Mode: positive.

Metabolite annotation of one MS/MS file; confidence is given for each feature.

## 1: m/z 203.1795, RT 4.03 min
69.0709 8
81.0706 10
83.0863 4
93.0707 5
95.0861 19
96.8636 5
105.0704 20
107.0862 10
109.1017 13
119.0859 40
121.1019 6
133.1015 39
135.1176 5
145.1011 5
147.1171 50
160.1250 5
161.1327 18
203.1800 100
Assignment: The ion is C15H23+.
Annotated peaks: 69.0709 = C5H9+ | 81.0706 = C6H9+ | 83.0863 = C6H11+ | 93.0707 = C7H9+ | 95.0861 = C7H11+ | 105.0704 = C8H9+ | 107.0862 = C8H11+ | 109.1017 = C8H13+ | 119.0859 = C9H11+ | 121.1019 = C9H13+ | 133.1015 = C10H13+ | 135.1176 = C10H15+ | 145.1011 = C11H13+ | 147.1171 = C11H15+ | 160.1250 = C12H16+• | 161.1327 = C12H17+ | 203.1800 = C15H23+ (precursor)

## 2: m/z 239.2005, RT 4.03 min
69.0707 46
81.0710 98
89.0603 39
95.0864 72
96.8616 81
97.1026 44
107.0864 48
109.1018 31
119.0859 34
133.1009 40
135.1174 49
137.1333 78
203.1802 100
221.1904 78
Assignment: The ion is C15H27O2+.
Annotated peaks: 69.0707 = C5H9+ | 81.0710 = C6H9+ | 95.0864 = C7H11+ | 97.1026 = C7H13+ | 107.0864 = C8H11+ | 109.1018 = C8H13+ | 119.0859 = C9H11+ | 135.1174 = C10H15+ | 137.1333 = C10H17+ | 203.1802 = C15H23+ | 221.1904 = C15H25O+

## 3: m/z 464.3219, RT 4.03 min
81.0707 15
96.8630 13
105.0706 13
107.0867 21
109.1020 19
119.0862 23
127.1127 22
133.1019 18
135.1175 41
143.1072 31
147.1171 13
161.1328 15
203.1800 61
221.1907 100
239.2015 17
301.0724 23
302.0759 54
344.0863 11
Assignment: Likely formula C23H42O8 ([M+NH4]+, ion C23H46NO8+).
Annotated peaks: 81.0707 = C6H9+ | 105.0706 = C8H9+ | 107.0867 = C8H11+ | 109.1020 = C8H13+ | 119.0862 = C9H11+ | 127.1127 = C8H15O+ | 133.1019 = C10H13+ | 135.1175 = C10H15+ | 143.1072 = C8H15O2+ | 147.1171 = C11H15+ | 161.1328 = C12H17+ | 203.1800 = C15H23+ | 221.1907 = C15H25O+ | 239.2015 = C15H27O2+

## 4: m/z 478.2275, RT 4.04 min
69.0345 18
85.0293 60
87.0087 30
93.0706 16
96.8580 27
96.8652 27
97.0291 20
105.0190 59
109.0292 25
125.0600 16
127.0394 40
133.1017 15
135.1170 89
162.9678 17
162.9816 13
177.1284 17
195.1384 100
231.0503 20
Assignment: Likely formula C21H32O11 ([M+NH4]+, ion C21H36NO11+).
Annotated peaks: 69.0345 = C4H5O+ | 85.0293 = C4H5O2+ | 87.0087 = C3H3O3+ | 93.0706 = C7H9+ | 97.0291 = C5H5O2+ | 105.0190 = C3H5O4+ | 109.0292 = C6H5O2+ | 125.0600 = C7H9O2+ | 127.0394 = C6H7O3+ | 133.1017 = C10H13+ | 135.1170 = C10H15+ | 177.1284 = C12H17O+ | 195.1384 = C12H19O2+ | 231.0503 = C9H11O7+
Ranked candidates for C21H32O11 [M+NH4]+: CCC=CCC1C(CC(=O)O)CCC1OC1OC(COC(=O)CC(=O)O)C(O)C(O)C1O (in silico) 0.12 | something else 0.88

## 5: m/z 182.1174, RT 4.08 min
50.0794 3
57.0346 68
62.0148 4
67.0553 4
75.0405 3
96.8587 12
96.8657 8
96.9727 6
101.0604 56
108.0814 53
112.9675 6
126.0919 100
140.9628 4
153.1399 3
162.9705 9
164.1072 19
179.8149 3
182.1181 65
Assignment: Likely formula C10H15NO2 ([M+H]+, ion C10H16NO2+).
Annotated peaks: 57.0346 = C3H5O+ | 101.0604 = C5H9O2+ | 108.0814 = C7H10N+ | 126.0919 = C7H12NO+ | 164.1072 = C10H14NO+ | 182.1181 = C10H16NO2+ (precursor)
